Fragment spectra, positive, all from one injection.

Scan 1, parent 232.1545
abundant [over 33%]:
155.070 [C8H11O3+ loss of C3H11NO] / 72.081 [C4H10N+ loss of C7H12O4]
less abundant [8 to 33%]:
197.081 / 179.070 / 151.076 [C9H11O2+ loss of C2H11NO2] / 137.060 [C8H9O2+ loss of C3H13NO2] / 109.065 [C7H9O+ loss of C4H13NO3] / 95.049 [C6H7O+ loss of C5H15NO3] / 86.097 [C5H12N+ loss of C6H10O4] / 73.084
low abundance [up to 8%]:
215.092 / 169.086 [C9H13O3+ loss of C2H9NO] / 123.081 [C8H11O+ loss of C3H11NO3] / 74.097 [C4H12N+ loss of C7H10O4]
Which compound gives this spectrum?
Composition C11H22NO4+; not identified further. Class: Carboxylic acids and derivatives. Estimated probability 1.00. Elutes at 75 s.

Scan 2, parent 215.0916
abundant [over 33%]:
155.070 [C8H11O3+ loss of C2H4O2]
less abundant [8 to 33%]:
156.074 / 151.076 [C9H11O2+ loss of CH2O2 + H2O] / 137.060 [C8H9O2+ loss of C2H6O3] / 109.065 [C7H9O+ loss of C3H6O4]
low abundance [up to 8%]:
197.081 [C10H13O4+ loss of H2O] / 179.071 [C10H11O3+ loss of 2 H2O] / 169.086 [C9H13O3+ loss of CH2O2] / 133.065 / 125.060 [C7H9O2+ loss of C3H6O3] / 123.081 [C8H11O+ loss of C2H4O4] / 105.070 / 95.086 / 81.070 [C6H9+ loss of C4H6O5]
Which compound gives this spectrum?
Level 3: related to the [M+H]+ ion of Papyracillic acid A, C=C1C(C)C(C)(O)OC12OC(=O)C=C2OC, with -C (-12.0000 Da). That gives C10H14O5 ([M+H]+). The link is tentative. Elutes at 77 s.

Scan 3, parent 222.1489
abundant [over 33%]:
222.149 [precursor] / 122.097 [C8H12N+ loss of C5H8O2]
less abundant [8 to 33%]:
101.060 [C5H9O2+ loss of C8H11N] / 55.055 [C4H7+ loss of C9H13NO2]
low abundance [up to 8%]:
200.973 / 177.957 / 155.975 / 137.965 / 136.076 / 123.100 / 102.063 / 83.049 [C5H7O+ loss of C8H13NO] / 73.029 / 59.050
Which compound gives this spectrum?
Composition C13H20NO2+; not identified further. Estimated probability 1.00. Elutes at 82 s.
Chance of each structure for C13H20NO2 [M]+: Cc1cc(C)[n+](CCCCC(=O)O)c(C)c1 (in silico), p=14%; none of these, p=86%

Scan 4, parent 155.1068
abundant [over 33%]:
155.107 [precursor] / 113.964 / 109.065 [C7H9O+ loss of C2H6O] / 99.044 [C5H7O2+ loss of C4H8] / 97.065 [C6H9O+ loss of C3H6O] / 95.086 [C7H11+ loss of C2H4O2]
less abundant [8 to 33%]:
137.060 / 127.076 [C7H11O2+ loss of C2H4] / 111.081 [C7H11O+ loss of C2H4O] / 95.049 [C6H7O+ loss of C3H8O] / 93.070 [C7H9+ loss of C2H6O2] / 81.070 [C6H9+ loss of C3H6O2] / 72.937 / 57.034 [C3H5O+ loss of C6H10O]
What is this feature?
Likely formula C9H14O2 ([M+H]+, ion C9H15O2+). Estimated probability 0.96. Elutes at 77 s.

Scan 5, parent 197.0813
abundant [over 33%]:
197.081 [precursor] / 181.086 / 179.071 [C10H11O3+ loss of H2O] / 155.071 [C8H11O3+ loss of C2H2O] / 151.076 [C9H11O2+ loss of CH2O2] / 133.065 [C9H9O+ loss of CH2O2 + H2O] / 123.081 [C8H11O+ loss of C2H2O3] / 121.065 [C8H9O+ loss of C2H4O3] / 109.065 [C7H9O+ loss of C3H4O3] / 105.070 [C8H9+ loss of C2H4O4] / 93.070 [C7H9+ loss of C3H4O4] / 91.054 [C7H7+ loss of C3H6O4] / 85.029 [C4H5O2+ loss of C6H8O2] / 55.018 [C3H3O+ loss of C7H10O3]
Which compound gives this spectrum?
Precursor ion composition C10H13O4+; no structure assigned. Elutes at 93 s.

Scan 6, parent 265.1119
abundant [over 33%]:
122.072 [C6H8N3+ loss of C6H9NOS]
less abundant [8 to 33%]:
166.087 / 144.048 [C6H10NOS+ loss of C6H7N3]
low abundance [up to 8%]:
265.112 [precursor] / 183.102 / 165.091 / 162.091 / 149.082 [C7H9N4+ loss of C5H8OS] / 124.087 / 123.075 / 113.964 / 96.044 / 81.045 [C4H5N2+ loss of C8H12N2OS] / 70.065
Annotation?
Composition C12H17N4OS+; not identified further. Class: Diazines. Estimated probability 1.00. Elutes at 89 s.

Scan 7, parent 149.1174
abundant [over 33%]:
73.065 [C4H9O+ loss of C3H8O2] / 59.050 [C3H7O+ loss of C4H10O2]
less abundant [8 to 33%]:
128.020 / 123.081 / 105.034
low abundance [up to 8%]:
130.967 / 110.009 / 107.086 / 105.070 / 100.024 / 89.060 / 84.045 / 74.068 / 57.034
Annotation?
Likely formula C7H16O3 ([M+H]+, ion C7H17O3+). Class: Organooxygen compounds. Estimated probability 0.95. Elutes at 103 s.

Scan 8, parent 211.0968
abundant [over 33%]:
193.931 / 149.060 [C9H9O2+ loss of C2H6O2] / 105.034 [C7H5O+ loss of C4H10O3]
less abundant [8 to 33%]:
188.925 / 187.917 / 170.914 / 165.091 [C10H13O2+ loss of CH2O2] / 151.075 [C9H11O2+ loss of C2H4O2] / 125.060 [C7H9O2+ loss of C4H6O2] / 113.964 / 107.049 [C7H7O+ loss of C4H8O3] / 105.070 [C8H9+ loss of C3H6O4] / 96.044 / 87.044 [C4H7O2+ loss of C7H8O2]
Annotation?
Composition C11H15O4+; not identified further. Estimated probability 0.98. Elutes at 78 s.

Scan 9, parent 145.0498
abundant [over 33%]:
99.044 [C5H7O2+ loss of CH2O2]
less abundant [8 to 33%]:
145.050 [precursor] / 127.039 [C6H7O3+ loss of H2O] / 122.019 / 121.966 / 100.112 / 85.029 [C4H5O2+ loss of C2H4O2] / 84.960 / 81.034 [C5H5O+ loss of CH2O2 + H2O] / 72.081 / 71.049 [C4H7O+ loss of C2H2O3]
low abundance [up to 8%]:
128.071 / 100.047 / 98.060
Best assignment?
Composition C6H9O4+; not identified further. Estimated probability 1.00. Elutes at 78 s.

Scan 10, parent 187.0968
abundant [over 33%]:
123.081 [C8H11O+ loss of CH2O2 + H2O]
less abundant [8 to 33%]:
169.086 [C9H13O3+ loss of H2O] / 163.940 / 151.076 [C9H11O2+ loss of 2 H2O] / 141.091 [C8H13O2+ loss of CH2O2] / 128.951 / 127.039 [C6H7O3+ loss of C3H8O] / 105.935 / 105.070 [C8H9+ loss of CH6O4] / 99.008 [C4H3O3+ loss of C5H12O] / 95.086 [C7H11+ loss of C2H4O4] / 81.070 [C6H9+ loss of C3H6O4] / 79.054 [C6H7+ loss of C3H8O4] / 55.935
Which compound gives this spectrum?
Composition C9H15O4+; not identified further. Estimated probability 1.00. Elutes at 100 s.

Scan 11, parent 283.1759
abundant [over 33%]:
133.086 [C6H13O3+ loss of C6H14O4] / 89.060 [C4H9O2+ loss of C8H18O5]
less abundant [8 to 33%]:
99.044
low abundance [up to 8%]:
283.176 [precursor] / 255.032 / 239.149 [C10H23O6+ loss of C2H4O] / 177.112 [C8H17O4+ loss of C4H10O3] / 121.101 / 90.063 / 87.044 [C4H7O2+ loss of C8H20O5] / 81.070 / 71.086 / 69.070 / 57.070
What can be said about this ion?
Tentative: Hexaethylene glycol (C12H26O7, [M+H]+), OCCOCCOCCOCCOCCOCCO, or a close isomer. Elutes at 106 s.

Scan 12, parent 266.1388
abundant [over 33%]:
266.139 [precursor] / 180.102 [C10H14NO2+ loss of C4H6O2] / 87.044 [C4H7O2+ loss of C10H13NO2]
less abundant [8 to 33%]:
181.105 / 148.076 [C9H10NO+ loss of C5H10O3]
low abundance [up to 8%]:
149.079 / 144.048 / 136.112 / 124.087 / 122.071 / 121.089 / 120.081 / 88.047
Annotation?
Composition C14H20NO4+; not identified further. Estimated probability 0.99. Elutes at 107 s.

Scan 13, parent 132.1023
abundant [over 33%]:
113.964 / 86.097 [C5H12N+ loss of CH2O2] / 72.937
less abundant [8 to 33%]:
132.102 [precursor] / 90.948
low abundance [up to 8%]:
123.079 / 105.070 / 89.002 / 88.039 / 88.004 / 87.100 / 87.044 / 70.065 [C4H8N+ loss of C2H6O2] / 69.070 [C5H9+ loss of CH5NO2]
Annotation?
Likely formula C6H13NO2 ([M+H]+, ion C6H14NO2+). Estimated probability 0.97. Elutes at 98 s.
Chance of each structure for C6H13NO2 [M+H]+: Leucine, CC(C)CC(N)C(=O)O, p=22%; Isoleucine, CCC(C)C(N)C(=O)O, p=12%; Norleucine, CCCCC(N)C(=O)O, p=5%; none of these, p=61%

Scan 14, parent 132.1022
abundant [over 33%]:
86.097 [C5H12N+ loss of CH2O2] / 72.937
less abundant [8 to 33%]:
132.102 [precursor] / 113.964 / 105.070 / 90.948
low abundance [up to 8%]:
123.079 / 122.019 / 89.002 / 88.004 / 87.100 / 74.024 / 70.065 / 69.070 [C5H9+ loss of CH5NO2]
What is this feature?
Likely formula C6H13NO2 ([M+H]+, ion C6H14NO2+). Class: Carboxylic acids and derivatives. Estimated probability 0.97. Elutes at 88 s.
Chance of each structure for C6H13NO2 [M+H]+: Leucine, CC(C)CC(N)C(=O)O, p=22%; Isoleucine, CCC(C)C(N)C(=O)O, p=12%; Norleucine, CCCCC(N)C(=O)O, p=5%; none of these, p=61%

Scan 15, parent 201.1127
abundant [over 33%]:
183.102 [C10H15O3+ loss of H2O] / 99.044 [C5H7O2+ loss of C5H10O2]
less abundant [8 to 33%]:
165.091 [C10H13O2+ loss of 2 H2O] / 155.107 [C9H15O2+ loss of CH2O2] / 147.081 [C10H11O+ loss of 3 H2O] / 141.091 [C8H13O2+ loss of C2H4O2] / 137.097 [C9H13O+ loss of CH2O2 + H2O] / 127.076 [C7H11O2+ loss of C3H6O2] / 125.060 [C7H9O2+ loss of C3H8O2] / 123.081 [C8H11O+ loss of C2H6O3] / 95.086 [C7H11+ loss of C3H6O4] / 71.049 [C4H7O+ loss of C6H10O3]
low abundance [up to 8%]:
97.065 [C6H9O+ loss of C4H8O3] / 81.070 [C6H9+ loss of C4H8O4]
What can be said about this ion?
Likely formula C10H16O4 ([M+H]+, ion C10H17O4+). Estimated probability 0.91. Elutes at 97 s.
Chance of each structure for C10H16O4 [M+H]+: 6,9-dioxo-decanoic acid, CC(=O)CCC(=O)CCCCC(=O)O, p=31%; none of these, p=69%

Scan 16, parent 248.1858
abundant [over 33%]:
167.107 [C10H15O2+ loss of C2H11NO2] / 111.081 [C7H11O+ loss of C5H15NO3] / 85.065 [C5H9O+ loss of C7H17NO3] / 70.065
less abundant [8 to 33%]:
213.112 / 213.076 / 195.102 / 195.066 / 185.117 [C10H17O3+ loss of C2H9NO] / 149.096 [C10H13O+ loss of C2H13NO3] / 139.112 [C9H15O+ loss of C3H11NO3] / 121.101 [C9H13+ loss of C3H13NO4] / 109.065 [C7H9O+ loss of C5H17NO3] / 107.086 [C8H11+ loss of C4H15NO4]
Best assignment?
Composition C12H26NO4+; not identified further. Estimated probability 0.93. Elutes at 75 s.

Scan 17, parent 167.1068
abundant [over 33%]:
167.107 [precursor] / 109.065 [C7H9O+ loss of C3H6O] / 107.086 [C8H11+ loss of C2H4O2] / 85.065 [C5H9O+ loss of C5H6O] / 84.960 / 81.070 [C6H9+ loss of C4H6O2]
less abundant [8 to 33%]:
149.096 [C10H13O+ loss of H2O] / 131.086 [C10H11+ loss of 2 H2O] / 125.096 [C8H13O+ loss of C2H2O] / 123.081 [C8H11O+ loss of C2H4O] / 121.101 [C9H13+ loss of CH2O2] / 95.086 [C7H11+ loss of C3H4O2] / 93.070 [C7H9+ loss of C3H6O2] / 79.054 [C6H7+ loss of C4H8O2]
Best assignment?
Composition C10H15O2+; not identified further. Estimated probability 1.00. Elutes at 85 s.

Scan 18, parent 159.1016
abundant [over 33%]:
141.091 [C8H13O2+ loss of H2O] / 113.964 / 97.065 [C6H9O+ loss of C2H6O2]
less abundant [8 to 33%]:
131.975 / 128.951 / 123.081 [C8H11O+ loss of 2 H2O] / 95.086 [C7H11+ loss of CH2O2 + H2O] / 81.070 [C6H9+ loss of C2H6O3] / 72.937
low abundance [up to 8%]:
141.959 / 135.946 / 98.068 / 90.948 / 55.935
Annotation?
Likely formula C8H14O3 ([M+H]+, ion C8H15O3+). Estimated probability 0.95. Elutes at 76 s.

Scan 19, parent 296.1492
abundant [over 33%]:
296.149 [precursor]
less abundant [8 to 33%]:
196.097 [C10H14NO3+ loss of C5H8O2] / 178.086 [C10H12NO2+ loss of C5H10O3] / 166.086 [C9H12NO2+ loss of C6H10O3] / 120.081 [C8H10N+ loss of C7H12O5] / 101.060 [C5H9O2+ loss of C10H13NO3] / 55.055 [C4H7+]
low abundance [up to 8%]:
252.124 [C13H18NO4+ loss of C2H4O] / 250.107 [C13H16NO4+ loss of C2H6O] / 180.102 [C10H14NO2+ loss of C5H8O3] / 87.044 [C4H7O2+] / 86.097 [C5H12N+] / 84.044 [C4H6NO+] / 83.049 [C5H7O+]
Annotation?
Composition C15H22NO5+; not identified further. Estimated probability 0.97. Elutes at 77 s.

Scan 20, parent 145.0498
abundant [over 33%]:
99.044 [C5H7O2+ loss of CH2O2] / 81.070
less abundant [8 to 33%]:
145.050 [precursor] / 127.039 [C6H7O3+ loss of H2O] / 122.019 / 121.966 / 100.112 / 85.029 [C4H5O2+ loss of C2H4O2] / 84.960 / 81.034 [C5H5O+ loss of CH2O2 + H2O] / 72.081 / 71.049 [C4H7O+ loss of C2H2O3]
low abundance [up to 8%]:
100.048 / 99.080
What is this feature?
Composition C6H9O4+; not identified further. Estimated probability 1.00. Elutes at 100 s.

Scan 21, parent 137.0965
abundant [over 33%]:
137.096 [precursor] / 128.951 / 113.964 / 111.081 [C7H11O+ loss of C2H2] / 109.101 [C8H13+ loss of CO] / 109.065 [C7H9O+ loss of C2H4] / 97.065 [C6H9O+ loss of C3H4] / 95.086 [C7H11+ loss of C2H2O] / 95.049 [C6H7O+ loss of C3H6] / 93.070 [C7H9+ loss of C2H4O] / 91.054 [C7H7+ loss of C2H6O] / 81.070 [C6H9+ loss of C3H4O] / 67.055 [C5H7+ loss of C4H6O]
less abundant [8 to 33%]:
79.054 [C6H7+ loss of C3H6O]
What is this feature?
Composition C9H13O+; not identified further. May be an in-source fragment. Estimated probability 1.00. Elutes at 107 s.

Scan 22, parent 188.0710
abundant [over 33%]:
146.060 [C9H8NO+ loss of C2H2O]
less abundant [8 to 33%]:
188.071 [precursor] / 153.091 / 147.064 / 144.081 [C10H10N+ loss of CO2] / 142.032 / 129.055 / 125.060 / 118.065 [C8H8N+ loss of C3H2O2] / 111.081 / 107.086 / 93.070 / 81.070
low abundance [up to 8%]:
173.081
What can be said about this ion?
Composition C11H10NO2+; not identified further. Estimated probability 0.99. Elutes at 74 s.

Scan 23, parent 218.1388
abundant [over 33%]:
172.133 [C9H18NO2+ loss of CH2O2] / 165.091 [C10H13O2+ loss of 2 H2O + NH3] / 154.123 [C9H16NO+ loss of CH2O2 + H2O] / 125.060 [C7H9O2+ loss of C3H11NO2] / 87.044 [C4H7O2+ loss of C6H13NO2]
less abundant [8 to 33%]:
200.129 [C10H18NO3+ loss of H2O] / 183.102 [C10H15O3+ loss of H2O + NH3] / 172.952 / 167.107 / 123.081 [C8H11O+ loss of C2H9NO3] / 109.101 [C8H13+ loss of C2H7NO4] / 97.065 [C6H9O+ loss of C4H11NO3] / 95.086 [C7H11+ loss of C3H9NO4] / 85.065 [C5H9O+ loss of C5H11NO3]
Which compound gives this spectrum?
Composition C10H20NO4+; not identified further. Class: Carboxylic acids and derivatives. Estimated probability 1.00. Elutes at 81 s.

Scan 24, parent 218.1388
abundant [over 33%]:
183.102 [C10H15O3+ loss of H2O + NH3]
less abundant [8 to 33%]:
184.105 / 165.091 [C10H13O2+ loss of 2 H2O + NH3] / 155.107 [C9H15O2+ loss of CH5NO2] / 99.044 [C5H7O2+ loss of C5H13NO2]
low abundance [up to 8%]:
166.094 / 147.081 / 141.091 [C8H13O2+ loss of C2H7NO2] / 137.096 [C9H13O+ loss of CH7NO3] / 127.076 [C7H11O2+ loss of C3H9NO2] / 125.060 [C7H9O2+ loss of C3H11NO2] / 123.081 [C8H11O+ loss of C2H9NO3] / 95.086 / 93.070
Best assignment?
Composition C10H20NO4+; not identified further. Estimated probability 1.00. Elutes at 92 s.

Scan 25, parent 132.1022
abundant [over 33%]:
86.097 [C5H12N+ loss of CH2O2] / 72.937
less abundant [8 to 33%]:
132.102 [precursor] / 113.964 / 90.948
low abundance [up to 8%]:
123.079 / 122.019 / 105.070 / 87.100 / 87.044 / 74.024 / 70.065 [C4H8N+ loss of C2H6O2] / 69.070 [C5H9+ loss of CH5NO2] / 69.034
What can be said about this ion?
Likely formula C6H13NO2 ([M+H]+, ion C6H14NO2+). Class: Carboxylic acids and derivatives. Estimated probability 0.97. Elutes at 75 s.
Chance of each structure for C6H13NO2 [M+H]+: Leucine, CC(C)CC(N)C(=O)O, p=22%; Isoleucine, CCC(C)C(N)C(=O)O, p=12%; Norleucine, CCCCC(N)C(=O)O, p=5%; none of these, p=61%

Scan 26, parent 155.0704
abundant [over 33%]:
155.070 [precursor] / 113.964 / 111.044 [C6H7O2+ loss of C2H4O] / 109.065 [C7H9O+ loss of CH2O2] / 99.044 [C5H7O2+ loss of C3H4O] / 97.065 [C6H9O+ loss of C2H2O2] / 95.086 / 95.049 [C6H7O+ loss of C2H4O2] / 81.070 [C6H9+ loss of C2H2O3] / 72.937 / 67.055 [C5H7+ loss of C3H4O3]
less abundant [8 to 33%]:
137.060 [C8H9O2+ loss of H2O] / 111.081 [C7H11O+ loss of CO2] / 93.070 [C7H9+ loss of CH2O3]
Annotation?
Composition C8H11O3+; not identified further. Estimated probability 1.00. Elutes at 90 s.

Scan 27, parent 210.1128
abundant [over 33%]:
210.113 [precursor] / 149.060 [C9H9O2+ loss of C2H7NO] / 96.044 [C5H6NO+ loss of C6H10O2]
less abundant [8 to 33%]:
193.931 / 151.039 [C8H7O3+ loss of C3H9N] / 105.034 [C7H5O+ loss of C4H11NO2] / 87.044 [C4H7O2+ loss of C7H9NO]
low abundance [up to 8%]:
193.098 / 188.925 / 187.917 / 170.914 / 151.076 [C9H11O2+ loss of C2H5NO] / 113.964 / 109.065 [C7H9O+ loss of C4H7NO2]
Best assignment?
Composition C11H16NO3+; not identified further. Estimated probability 0.96. Elutes at 94 s.
Chance of each structure for C11H15NO3 [M+H]+: N,N-bis(2-hydroxyethyl)benzamide, O=C(c1ccccc1)N(CCO)CCO, p=11%; none of these, p=89%

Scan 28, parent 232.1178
abundant [over 33%]:
197.081 [C10H13O4+ loss of H2O + NH3] / 169.086 [C9H13O3+ loss of CH5NO2] / 155.070 [C8H11O3+ loss of C2H7NO2] / 102.055
less abundant [8 to 33%]:
181.086 / 179.070 [C10H11O3+ loss of 2 H2O + NH3] / 151.076 [C9H11O2+ loss of CH7NO3] / 137.060 [C8H9O2+ loss of C2H9NO3] / 135.081 [C9H11O+ loss of CH7NO4] / 109.065 [C7H9O+ loss of C3H9NO4] / 99.044 [C5H7O2+ loss of C5H11NO3] / 95.049 [C6H7O+ loss of C4H11NO4] / 86.096 / 74.060
What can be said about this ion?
Composition C10H18NO5+; not identified further. Estimated probability 0.98. Elutes at 91 s.

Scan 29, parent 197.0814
abundant [over 33%]:
197.081 [precursor] / 179.071 [C10H11O3+ loss of H2O] / 155.070 [C8H11O3+ loss of C2H2O] / 151.076 [C9H11O2+ loss of CH2O2] / 137.060 [C8H9O2+ loss of C2H4O2] / 133.065 [C9H9O+ loss of CH2O2 + H2O] / 125.060 [C7H9O2+ loss of C3H4O2] / 123.081 [C8H11O+ loss of C2H2O3] / 121.065 [C8H9O+ loss of C2H4O3] / 109.065 [C7H9O+ loss of C3H4O3] / 105.070 [C8H9+ loss of C2H4O4] / 55.018 [C3H3O+ loss of C7H10O3]
less abundant [8 to 33%]:
81.070 [C6H9+ loss of C4H4O4] / 79.054 [C6H7+ loss of C4H6O4]
Annotation?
Composition C10H13O4+; not identified further. Estimated probability 0.99. Elutes at 83 s.

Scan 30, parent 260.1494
abundant [over 33%]:
132.102 [C6H14NO2+ loss of C6H8O3] / 86.096 [C5H12N+ loss of C7H10O5] / 84.044 [C4H6NO+ loss of C8H16O4]
less abundant [8 to 33%]:
244.118 [C11H18NO5+ loss of CH4] / 227.092 / 165.091 [C10H13O2+ loss of C2H9NO3] / 165.055 [C9H9O3+ loss of C3H13NO2] / 151.076 [C9H11O2+ loss of C3H11NO3] / 145.097 / 143.107 [C8H15O2+ loss of C4H7NO3] / 130.050 [C5H8NO3+ loss of C7H14O2] / 99.044 [C5H7O2+ loss of C7H15NO3] / 95.049 [C6H7O+ loss of C6H15NO4] / 86.060 [C4H8NO+ loss of C8H14O4]
What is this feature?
Likely formula C12H21NO5 ([M+H]+, ion C12H22NO5+). Estimated probability 0.95. Elutes at 73 s.

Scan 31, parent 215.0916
abundant [over 33%]:
155.070 [C8H11O3+ loss of C2H4O2]
less abundant [8 to 33%]:
181.086 / 156.074 / 151.076 [C9H11O2+ loss of CH2O2 + H2O] / 137.060 [C8H9O2+ loss of C2H6O3] / 109.065 [C7H9O+ loss of C3H6O4]
low abundance [up to 8%]:
197.081 [C10H13O4+ loss of H2O] / 169.086 [C9H13O3+ loss of CH2O2] / 133.065 [C9H9O+ loss of CH6O4] / 125.060 [C7H9O2+ loss of C3H6O3] / 123.081 [C8H11O+ loss of C2H4O4] / 101.060 [C5H9O2+ loss of C5H6O3] / 99.044 [C5H7O2+ loss of C5H8O3] / 81.070 [C6H9+ loss of C4H6O5]
Identity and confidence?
Composition C10H15O5+; not identified further. Estimated probability 1.00. Elutes at 99 s.

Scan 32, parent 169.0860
abundant [over 33%]:
151.076 [C9H11O2+ loss of H2O] / 123.081 [C8H11O+ loss of CH2O2] / 111.044 [C6H7O2+ loss of C3H6O] / 109.065 [C7H9O+ loss of C2H4O2] / 95.086 [C7H11+ loss of C2H2O3]
less abundant [8 to 33%]:
169.086 [precursor] / 141.055 [C7H9O3+ loss of C2H4] / 125.060 [C7H9O2+ loss of C2H4O] / 124.084 / 105.070 [C8H9+ loss of CH2O2 + H2O] / 97.065 [C6H9O+ loss of C3H4O2] / 81.070 [C6H9+ loss of C3H4O3] / 79.054 [C6H7+ loss of C3H6O3]
low abundance [up to 8%]:
67.055 [C5H7+ loss of C4H6O3]
What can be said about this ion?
Composition C9H13O3+; not identified further. Estimated probability 1.00. Elutes at 106 s.

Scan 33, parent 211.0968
abundant [over 33%]:
193.931 / 167.070 [C9H11O3+ loss of C2H4O] / 149.060 [C9H9O2+ loss of C2H6O2] / 105.034 [C7H5O+ loss of C4H10O3]
less abundant [8 to 33%]:
193.086 [C11H13O3+ loss of H2O] / 188.926 / 187.917 / 170.914 / 153.091 [C9H13O2+ loss of C2H2O2] / 113.964 / 109.065 [C7H9O+ loss of C4H6O3] / 96.044 / 93.070 [C7H9+ loss of C4H6O4] / 89.060 [C4H9O2+ loss of C7H6O2]
What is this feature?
Likely formula C11H14O4 ([M+H]+, ion C11H15O4+). Estimated probability 0.91. Elutes at 103 s.
Chance of each structure for C11H14O4 [M+H]+: 2-(2-Hydroxyethoxy)ethyl benzoate, O=C(OCCOCCO)c1ccccc1, p=17%; none of these, p=83%

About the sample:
Source: Homo sapiens
Mass spectrometer: Q Exactive
Study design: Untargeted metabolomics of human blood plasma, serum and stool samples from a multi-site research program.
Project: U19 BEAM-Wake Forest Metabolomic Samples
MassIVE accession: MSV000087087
